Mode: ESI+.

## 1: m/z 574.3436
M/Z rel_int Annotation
79.0545 29
81.0701 19
87.0443 21
89.0233 11
89.0598 268 C4H9O2+
97.0649 46 C6H9O+
99.0806 20
123.0806 12
125.0598 90 C7H9O2+
133.0860 135 C6H13O3+
141.0910 40
143.0704 101 C7H11O3+
151.0761 14
169.0861 263 C9H13O3+
177.1123 27
187.0966 999 C9H15O4+
213.1120 17
231.1230 197 C11H19O5+
275.1492 147 C13H23O6+
319.1750 50
363.2018 18
539.3055 36
Annotation: Likely formula C25H48O13 ([M+NH4]+, ion C25H52NO13+). RT 5.7 min.
Chance of each structure for C25H48O13 [M+NH4]+: O=C(O)CCCCCC(=O)OCCOCCOCCOCCOCCOCCOCCOCCOCCO (in silico): 0.19; none of these: 0.81

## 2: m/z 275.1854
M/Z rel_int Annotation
79.0545 142 C6H7+ loss of C8H20O5
81.0701 154 C6H9+ loss of C8H18O5
83.0857 121 C6H11+ loss of C8H16O5
89.0598 173 C4H9O2+ loss of C10H18O3
97.1013 502 C7H13+ loss of C7H14O5
99.0441 256 C5H7O2+ loss of C9H20O3
107.0856 175 C8H11+ loss of C6H16O5
125.0962 583 C8H13O+ loss of C6H14O4
133.0862 79 C6H13O3+ loss of C8H14O2
169.1224 999 C10H17O2+ loss of C4H10O3
187.1121 77 C13H15O+ loss of CH12O4
187.1329 130 C10H19O3+ loss of C4H8O2
188.0709 88
202.0861 84
214.0866 274
215.1062 77
229.0972 156
229.1227 107
230.1177 185
257.0915 269
258.1124 103
275.1836 196 C14H27O5+ (precursor)
Annotation: Composition C14H27O5+; not identified further. RT 5.7 min.

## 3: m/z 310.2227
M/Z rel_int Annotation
79.0544 56 C6H7+
81.0701 55 C6H9+
83.0857 74 C6H11+
89.0598 205 C4H9O2+
97.1013 385 C7H13+
99.0441 82 C5H7O2+
107.0856 107 C8H11+
115.0755 41 C6H11O2+ loss of C8H21NO4
117.0547 27
125.0962 662 C8H13O+ loss of C6H19NO5
133.0860 137 C6H13O3+ loss of C8H19NO3
143.1068 121 C8H15O2+ loss of C6H17NO4
151.0966 64 C6H15O4+ loss of C8H17NO2
166.1228 39
169.1224 890 C10H17O2+ loss of C4H15NO4
187.1329 184
231.1590 41 C12H23O4+ loss of C2H9NO2
275.1274 30
275.1856 999 C14H27O5+ loss of H2O + NH3
292.1560 32
293.1385 48
293.1956 26
Annotation: Likely formula C14H28O6 ([M+NH4]+, ion C14H32NO6+). Likely class: Fatty Acyls. RT 5.7 min.
Chance of each structure for C14H28O6 [M+NH4]+: O=C(CCCCCCCO)OCCOCCOCCO (in silico): 0.10; CCC(O)CCCCC(=O)OCCOCCOCCO (in silico): 0.03; none of these: 0.87

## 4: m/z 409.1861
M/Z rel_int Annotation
83.0494 511 C5H7O+
95.0492 505 C6H7O+
107.0856 543 C8H11+
109.0650 543 C7H9O+
119.0858 528 C9H11+
123.0805 578 C8H11O+
145.1015 487 C11H13+
159.1167 506 C12H15+
171.1171 538 C13H15+
173.0964 540 C12H13O+
187.1118 577 C13H15O+
229.1221 475 C15H17O2+ loss of C6H12O6
243.1384 505 C16H19O2+ loss of C5H10O6
267.1382 482 C18H19O2+ loss of C3H10O6
271.1333 517 C17H19O3+ loss of C4H10O5
285.1485 482 C18H21O3+ loss of C3H8O5
313.1443 500 C19H21O4+ loss of C2H8O4
327.1594 881 C20H23O4+ loss of CH6O4
331.1548 495 C19H23O5+ loss of C2H6O3
345.1703 999 C20H25O5+ loss of CH2O2 + H2O
373.1656 887 C21H25O6+ loss of 2 H2O
391.1786 746
Annotation: Likely formula C21H28O8 ([M+H]+, ion C21H29O8+). RT 5.8 min.

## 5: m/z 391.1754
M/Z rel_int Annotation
93.0700 91 C7H9+
105.0702 97 C8H9+
107.0855 97 C8H11+
109.0649 95 C7H9O+
119.0856 104 C9H11+
135.0806 92 C9H11O+
149.0235 999 C8H5O3+
157.1016 109 C12H13+
167.0342 94 C8H7O4+
171.1172 96 C13H15+
199.1120 95 C14H15O+ loss of C7H12O6
225.1278 104 C16H17O+ loss of C5H10O6
267.1382 104 C18H19O2+ loss of C3H8O5
281.1540 112 C19H21O2+ loss of C2H6O5
285.1491 107 C18H21O3+ loss of C3H6O4
299.1646 99 C19H23O3+ loss of C2H4O4
309.1494 111 C20H21O3+ loss of CH6O4
327.1595 200 C20H23O4+ loss of CH2O2 + H2O
345.1707 127 C20H25O5+ loss of CH2O2
355.1555 109 C21H23O5+ loss of 2 H2O
373.1667 192
391.1778 290 C21H27O7+ (precursor)
Annotation: Composition C21H27O7+; not identified further. RT 5.8 min.

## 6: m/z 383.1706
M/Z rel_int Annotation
107.0858 452 C8H11+
109.0649 486 C7H9O+
119.0855 578 C9H11+
121.1013 472 C9H13+
147.0805 465 C10H11O+
157.1012 473 C12H13+
161.0963 562 C11H13O+
165.0912 445 C10H13O2+
171.1171 476 C13H15+
173.0965 542 C12H13O+
191.1068 524 C12H15O2+ loss of C7H12O6
213.1277 433 C15H17O+ loss of C4H10O7
231.1377 454 C15H19O2+ loss of C4H8O6
241.1234 505 C16H17O2+ loss of C3H10O6
259.1335 614 C16H19O3+ loss of C3H8O5
273.1488 630 C17H21O3+ loss of C2H6O5
287.1284 484 C17H19O4+ loss of C2H8O4
301.1441 739 C18H21O4+ loss of CH6O4
305.1390 538 C17H21O5+ loss of C2H6O3
319.1544 999 C18H23O5+ loss of CH2O2 + H2O
347.1493 658 C19H23O6+ loss of 2 H2O
365.1584 787
Annotation: Likely formula C19H26O8 ([M+H]+, ion C19H27O8+). RT 5.8 min.

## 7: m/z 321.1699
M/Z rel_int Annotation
119.0858 334 C9H11+
145.1012 362 C11H13+ loss of C7H12O5
157.1013 355 C12H13+ loss of C6H12O5
159.1168 410 C12H15+ loss of C6H10O5
171.1169 415 C13H15+ loss of C5H10O5
173.0965 432 C12H13O+ loss of C6H12O4
187.1119 419 C13H15O+ loss of C5H10O4
201.1275 337 C14H17O+ loss of C4H8O4
215.1070 428 C14H15O2+ loss of C4H10O3
215.1431 436 C15H19O+ loss of C3H6O4
229.1218 438 C15H17O2+ loss of C3H8O3
229.1583 322 C16H21O+ loss of C2H4O4
243.1381 474 C16H19O2+ loss of C2H6O3
257.1196 359
257.1539 719 C17H21O2+ loss of CH2O2 + H2O
275.1283 428 C16H19O4+ loss of C2H6O
275.1643 442 C17H23O3+ loss of CH2O2
285.1489 544 C18H21O3+ loss of 2 H2O
289.1540 382
303.1230 526
303.1598 989 C18H23O4+ loss of H2O
321.1716 999 C18H25O5+ (precursor)
Annotation: Likely formula C18H24O5 ([M+H]+, ion C18H25O5+). RT 5.8 min.

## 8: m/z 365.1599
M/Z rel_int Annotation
107.0856 418 C8H11+
135.0805 418 C9H11O+
157.1012 521 C12H13+
159.1171 387 C12H15+
161.0963 391 C11H13O+
171.1169 471 C13H15+ loss of C6H10O7
173.0963 410 C12H13O+ loss of C7H12O6
199.1118 454 C14H15O+ loss of C5H10O6
213.1276 448 C15H17O+ loss of C4H8O6
241.1225 571 C16H17O2+ loss of C3H8O5
255.1380 512 C17H19O2+ loss of C2H6O5
259.1328 502 C16H19O3+ loss of C3H6O4
273.1490 590 C17H21O3+ loss of C2H4O4
283.1332 490 C18H19O3+ loss of CH6O4
287.1286 458 C17H19O4+ loss of C2H6O3
301.1441 999 C18H21O4+ loss of CH2O2 + H2O
301.1802 422
319.1546 705 C18H23O5+ loss of CH2O2
329.1385 618 C19H21O5+ loss of 2 H2O
329.1753 497
347.1499 897 C19H23O6+ loss of H2O
365.1609 815 C19H25O7+ (precursor)
Annotation: Composition C19H25O7+; not identified further. RT 5.8 min.

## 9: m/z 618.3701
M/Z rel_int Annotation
79.0546 32
81.0700 20
87.0442 33
89.0598 308 C4H9O2+
97.0649 36
99.0804 24
123.0807 24
125.0598 97 C7H9O2+
133.0860 165 C6H13O3+
141.0907 35
143.0705 95 C7H11O3+
151.0754 22
169.0861 259 C9H13O3+
177.1121 30
187.0966 999 C9H15O4+
213.1120 20
231.1230 186 C11H19O5+
275.1493 126 C13H23O6+
319.1754 53 C15H27O7+
363.2032 20
407.2286 17
583.3290 21
Annotation: Likely formula C27H52O14 ([M+NH4]+, ion C27H56NO14+). RT 5.8 min.
Chance of each structure for C27H52O14 [M+NH4]+: O=C(O)CCCCCC(=O)OCCOCCOCCOCCOCCOCCOCCOCCOCCOCCO (in silico): 0.16; none of these: 0.84

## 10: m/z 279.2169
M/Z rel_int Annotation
87.0442 236 C4H7O2+ loss of C10H24O3
89.0598 994 C4H9O2+ loss of C10H22O3
111.1169 238 C8H15+ loss of C6H16O5
119.0857 187 C9H11+ loss of C5H20O5
133.0862 323 C6H13O3+ loss of C8H18O2
133.1012 185 C10H13+ loss of C4H18O5
145.0862 999 C7H13O3+ loss of C7H18O2
145.1012 210 C11H13+ loss of C3H18O5
151.0967 614 C6H15O4+ loss of C8H16O
159.1170 213
173.0963 236
173.1327 185
175.1118 203
177.0911 221
187.1118 191
215.1074 243
219.1008 204
219.1373 199
233.1177 278
233.1534 185
261.1129 244
261.1495 374
Annotation: Likely formula C14H30O5 ([M+H]+, ion C14H31O5+). RT 5.8 min.

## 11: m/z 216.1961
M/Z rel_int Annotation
81.0701 11 C6H9+ loss of C6H17NO2
83.0857 8
86.0966 15 C5H12N+ loss of C7H14O2
93.0700 12 C7H9+ loss of C5H17NO2
95.0855 11 C7H11+ loss of C5H15NO2
97.0651 15 C6H9O+ loss of C6H17NO
104.0707 250 C4H10NO2+ loss of C8H16
104.1070 38 C5H14NO+ loss of C7H12O
107.0856 21 C8H11+ loss of C4H15NO2
121.1016 9
130.0948 8
135.1169 51 C10H15+ loss of C2H11NO2
152.1434 44 C10H18N+ loss of C2H8O2
153.1275 26 C10H17O+ loss of C2H9NO
163.1120 11
170.1539 18 C10H20NO+ loss of C2H6O
180.1380 13
181.1224 20
198.1490 180
198.1853 10
199.1334 9
216.1964 999 C12H26NO2+ (precursor)
Annotation: Composition C12H26NO2+; not identified further. RT 5.8 min.

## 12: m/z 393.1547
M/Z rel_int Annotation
95.0493 469 C6H7O+
109.0649 472 C7H9O+
119.0856 521 C9H11+
135.0808 460 C9H11O+
145.1015 483 C11H13+
157.1015 548 C12H13+
171.1171 531 C13H15+
241.1228 490 C16H17O2+ loss of C4H8O6
255.1381 488 C17H19O2+ loss of C3H6O6
269.1178 612 C17H17O3+ loss of C3H8O5
269.1539 506 C18H21O2+ loss of C2H4O6
283.1335 518 C18H19O3+ loss of C2H6O5
287.1285 539 C17H19O4+ loss of C3H6O4
301.1445 503 C18H21O4+ loss of C2H4O4
311.1647 570
329.1385 773 C19H21O5+ loss of CH2O2 + H2O
329.1758 700
347.1498 577 C19H23O6+ loss of CH2O2
357.1707 580
375.1443 764 C20H23O7+ loss of H2O
375.1824 633
393.1542 999 C20H25O8+ (precursor)
Annotation: Likely formula C20H24O8 ([M+H]+, ion C20H25O8+). RT 5.9 min.

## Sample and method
Source given for the study: environmental samples
Acquired on: Q Exactive
Material: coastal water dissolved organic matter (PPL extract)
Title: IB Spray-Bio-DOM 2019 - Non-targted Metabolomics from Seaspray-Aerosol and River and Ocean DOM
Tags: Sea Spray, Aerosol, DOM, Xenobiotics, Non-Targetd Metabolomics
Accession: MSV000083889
